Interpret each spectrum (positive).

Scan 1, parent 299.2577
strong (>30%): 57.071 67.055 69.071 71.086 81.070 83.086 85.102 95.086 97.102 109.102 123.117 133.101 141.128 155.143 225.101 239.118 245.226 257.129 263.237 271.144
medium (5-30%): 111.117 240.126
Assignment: Ion formula C18H35O3+; adduct and structure open. Retention 9.1 min.
Peak formulas, by exact mass: 263.237: C18H31O+ loss of 2 H2O; 245.226: C18H29+ loss of 3 H2O; 155.143: C10H19O+; 141.128: C9H17O+; 133.101: C10H13+; 123.117: C9H15+; 111.117: C8H15+; 109.102: C8H13+; 97.102: C7H13+; 95.086: C7H11+; 85.102: C6H13+; 83.086: C6H11+; 81.070: C6H9+; 71.086: C5H11+; 69.071: C5H9+; 67.055: C5H7+; 57.071: C4H9+

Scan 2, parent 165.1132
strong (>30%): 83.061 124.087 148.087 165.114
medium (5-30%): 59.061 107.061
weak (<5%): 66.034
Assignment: Ion formula C8H13N4+; adduct and structure open. Retention 11.8 min.
Peak formulas, by exact mass: 165.114: C8H13N4+ (precursor); 148.087: C8H10N3+ loss of NH3; 124.087: C6H10N3+ loss of C2H3N; 107.061: C6H7N2+ loss of C2H6N2; 83.061: C4H7N2+ loss of C4H6N2; 59.061: C2H7N2+

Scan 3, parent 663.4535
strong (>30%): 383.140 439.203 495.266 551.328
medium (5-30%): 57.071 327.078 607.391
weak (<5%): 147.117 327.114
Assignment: No annotation. Retention 10.5 min.

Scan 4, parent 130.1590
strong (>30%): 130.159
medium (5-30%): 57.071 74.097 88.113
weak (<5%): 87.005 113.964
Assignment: Ion formula C8H20N+; adduct and structure open. Retention 11.8 min.
Peak formulas, by exact mass: 130.159: C8H20N+ (precursor); 88.113: C5H14N+ loss of C3H6; 74.097: C4H12N+ loss of C4H8; 57.071: C4H9+ loss of C4H11N

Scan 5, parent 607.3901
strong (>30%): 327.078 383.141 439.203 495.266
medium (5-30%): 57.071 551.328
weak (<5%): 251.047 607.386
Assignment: C38H56O4P+; most likely C38H55O4P as [M+H]+. No structure assigned. Retention 10.5 min.
Peak formulas, by exact mass: 607.386: C38H56O4P+ (precursor); 495.266: C30H40O4P+; 439.203: C26H32O4P+; 383.141: C22H24O4P+; 57.071: C4H9+
Ranked candidates for C38H55O4P [M+H]+: CC(C)(C)c1ccc(OP(=O)(Oc2ccc(C(C)(C)C)cc2C(C)(C)C)Oc2ccc(C(C)(C)C)cc2C(C)(C)C)cc1 (in silico) 15%; (2-tert-butylphenyl) bis(2,4-ditert-butylphenyl) phosphate, CC(C)(C)c1ccc(OP(=O)(Oc2ccccc2C(C)(C)C)Oc2ccc(C(C)(C)C)cc2C(C)(C)C)c(C(C)(C)C)c1 14%; none of these 71%

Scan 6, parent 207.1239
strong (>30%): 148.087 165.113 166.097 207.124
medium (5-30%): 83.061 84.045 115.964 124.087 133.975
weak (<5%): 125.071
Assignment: Ion formula C10H15N4O+; adduct and structure open. Retention 11.7 min.
Peak formulas, by exact mass: 207.124: C10H15N4O+ (precursor); 166.097: C8H12N3O+ loss of C2H3N; 165.113: C8H13N4+ loss of C2H2O; 148.087: C8H10N3+ loss of C2H5NO; 124.087: C6H10N3+ loss of C4H5NO; 84.045: C4H6NO+; 83.061: C4H7N2+

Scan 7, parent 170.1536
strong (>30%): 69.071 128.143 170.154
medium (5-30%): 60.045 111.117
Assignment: Ion formula C10H20NO+; adduct and structure open. Retention 11.8 min.
Peak formulas, by exact mass: 170.154: C10H20NO+ (precursor); 128.143: C8H18N+ loss of C2H2O; 111.117: C8H15+ loss of C2H5NO; 69.071: C5H9+; 60.045: C2H6NO+

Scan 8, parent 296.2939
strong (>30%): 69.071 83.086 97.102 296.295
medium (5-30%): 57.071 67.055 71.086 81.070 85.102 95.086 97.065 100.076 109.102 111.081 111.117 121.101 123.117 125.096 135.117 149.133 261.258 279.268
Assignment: Ion formula C19H38NO+; adduct and structure open. Retention 9.1 min.
Peak formulas, by exact mass: 296.295: C19H38NO+ (precursor); 261.258: C19H33+ loss of H2O + NH3; 149.133: C11H17+; 135.117: C10H15+; 125.096: C8H13O+; 123.117: C9H15+; 121.101: C9H13+; 111.117: C8H15+; 111.081: C7H11O+; 109.102: C8H13+; 100.076: C5H10NO+; 97.102: C7H13+; 97.065: C6H9O+; 95.086: C7H11+; 85.102: C6H13+; 83.086: C6H11+; 81.070: C6H9+; 71.086: C5H11+; 69.071: C5H9+; 67.055: C5H7+; 57.071: C4H9+

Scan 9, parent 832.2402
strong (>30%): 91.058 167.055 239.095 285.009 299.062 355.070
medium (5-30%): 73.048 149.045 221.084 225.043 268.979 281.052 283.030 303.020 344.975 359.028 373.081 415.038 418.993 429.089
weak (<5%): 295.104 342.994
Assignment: No confident match or formula. Retention 11.3 min.

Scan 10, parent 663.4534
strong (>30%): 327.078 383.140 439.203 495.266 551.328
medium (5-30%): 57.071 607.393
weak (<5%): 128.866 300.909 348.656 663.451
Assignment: No annotation. Retention 10.8 min.

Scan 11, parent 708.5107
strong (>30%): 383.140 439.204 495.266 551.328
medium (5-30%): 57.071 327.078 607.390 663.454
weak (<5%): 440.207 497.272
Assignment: No confident match or formula. Retention 10.5 min.

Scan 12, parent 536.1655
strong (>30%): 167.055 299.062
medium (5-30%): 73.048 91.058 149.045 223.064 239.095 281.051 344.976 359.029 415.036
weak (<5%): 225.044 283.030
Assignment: Not annotated. Retention 10.0 min.

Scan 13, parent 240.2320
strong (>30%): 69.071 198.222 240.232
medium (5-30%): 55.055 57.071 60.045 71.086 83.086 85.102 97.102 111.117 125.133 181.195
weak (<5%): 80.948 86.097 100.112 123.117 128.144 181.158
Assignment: Ion formula C15H30NO+; adduct and structure open. Retention 11.8 min.
Peak formulas, by exact mass: 240.232: C15H30NO+ (precursor); 198.222: C13H28N+ loss of C2H2O; 181.195: C13H25+ loss of C2H5NO; 125.133: C9H17+; 111.117: C8H15+; 100.112: C6H14N+; 97.102: C7H13+; 85.102: C6H13+; 83.086: C6H11+; 71.086: C5H11+; 69.071: C5H9+; 60.045: C2H6NO+; 57.071: C4H9+; 55.055: C4H7+

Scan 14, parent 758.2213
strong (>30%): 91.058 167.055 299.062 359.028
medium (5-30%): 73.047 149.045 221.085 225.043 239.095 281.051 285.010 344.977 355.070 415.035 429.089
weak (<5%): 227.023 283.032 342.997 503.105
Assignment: No confident match or formula. Retention 9.4 min.

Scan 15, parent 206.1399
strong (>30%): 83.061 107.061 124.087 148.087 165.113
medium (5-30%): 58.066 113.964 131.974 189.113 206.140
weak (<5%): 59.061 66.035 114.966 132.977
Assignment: Ion formula C10H16N5+; adduct and structure open. Retention 11.8 min.
Peak formulas, by exact mass: 206.140: C10H16N5+ (precursor); 189.113: C10H13N4+ loss of NH3; 165.113: C8H13N4+ loss of C2H3N; 148.087: C8H10N3+ loss of C2H6N2; 124.087: C6H10N3+ loss of C4H6N2; 107.061: C6H7N2+ loss of C4H9N3; 83.061: C4H7N2+; 59.061: C2H7N2+; 58.066: C3H8N+

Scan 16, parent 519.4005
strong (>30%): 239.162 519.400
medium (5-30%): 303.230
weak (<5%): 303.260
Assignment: No annotation. Retention 9.1 min.

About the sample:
Organism or sample type: Homo sapiens
Instrument: Q Exactive
Clinical group: Alzheimer's disease or chronic illness
Extract: methanol-water (4:1)
Material: blood plasma
Method: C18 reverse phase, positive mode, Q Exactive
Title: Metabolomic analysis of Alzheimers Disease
Tags: Alzheimer's, Plasma, CSF
